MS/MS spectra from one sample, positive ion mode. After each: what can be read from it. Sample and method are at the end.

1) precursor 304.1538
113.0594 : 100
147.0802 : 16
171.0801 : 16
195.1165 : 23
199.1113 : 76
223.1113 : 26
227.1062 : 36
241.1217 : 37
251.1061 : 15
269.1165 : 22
Ion formula C17H22NO4+; adduct and structure open. Confidence 1.00. Retention 4.5 min.
Assigned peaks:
  m/z 113.0594 C6H9O2+ loss of C11H13NO2
  m/z 147.0802 C10H11O+ loss of C7H11NO3
  m/z 171.0801 C12H11O+ loss of C5H11NO3
  m/z 195.1165 C15H15+ loss of C2H7NO4
  m/z 199.1113 C14H15O+ loss of C3H7NO3
  m/z 223.1113 C16H15O+ loss of CH7NO3
  m/z 227.1062 C15H15O2+ loss of C2H7NO2
  m/z 241.1217 C16H17O2+ loss of CH5NO2
  m/z 251.1061 C17H15O2+ loss of 2 H2O + NH3
  m/z 269.1165 C17H17O3+ loss of H2O + NH3

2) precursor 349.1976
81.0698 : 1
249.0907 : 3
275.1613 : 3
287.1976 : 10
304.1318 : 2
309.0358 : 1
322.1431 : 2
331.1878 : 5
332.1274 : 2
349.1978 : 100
Ion C18H30NaO5+, likely [M+Na]+ of C18H30O5; structure open. Confidence 0.99. Retention 4.5 min.
Assigned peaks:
  m/z 81.0698 C6H9+
  m/z 275.1613 C15H24NaO3+ loss of C3H6O2
  m/z 287.1976 C17H28NaO2+ loss of CH2O3
  m/z 331.1878 C18H28NaO4+ loss of H2O
  m/z 349.1978 C18H30NaO5+ precursor

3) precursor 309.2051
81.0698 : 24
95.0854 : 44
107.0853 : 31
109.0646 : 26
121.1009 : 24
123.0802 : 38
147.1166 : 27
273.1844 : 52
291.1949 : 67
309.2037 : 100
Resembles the [M+H-2H2O]+ spectrum of FA 18:2;O3 (m/z 293.2111); the precursor differs by +O. 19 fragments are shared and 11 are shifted. That gives C18H29O4+. Treat the relationship as a lead only. Retention 4.5 min.
Assigned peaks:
  m/z 81.0698 C6H9+
  m/z 95.0854 C7H11+
  m/z 107.0853 C8H11+
  m/z 109.0646 C7H9O+
  m/z 121.1009 C9H13+ loss of C9H16O4
  m/z 123.0802 C8H11O+ loss of C10H18O3
  m/z 147.1166 C11H15+ loss of C7H14O4
  m/z 273.1844 C18H25O2+ loss of 2 H2O
  m/z 291.1949 C18H27O3+ loss of H2O
  m/z 309.2037 C18H29O4+ precursor

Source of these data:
Species: Alternaria
MS platform: Q Exactive
Study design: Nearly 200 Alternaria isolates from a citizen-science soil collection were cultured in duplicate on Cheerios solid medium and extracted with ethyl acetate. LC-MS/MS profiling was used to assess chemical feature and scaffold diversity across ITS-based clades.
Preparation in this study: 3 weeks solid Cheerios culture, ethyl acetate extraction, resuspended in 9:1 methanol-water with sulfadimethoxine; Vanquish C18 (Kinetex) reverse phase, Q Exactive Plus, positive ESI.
Time: 3 weeks
Material: fungal culture extract
Method: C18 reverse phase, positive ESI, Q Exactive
Extract: ethyl acetate
Project: Chemical and Genetic Fungal Diversity
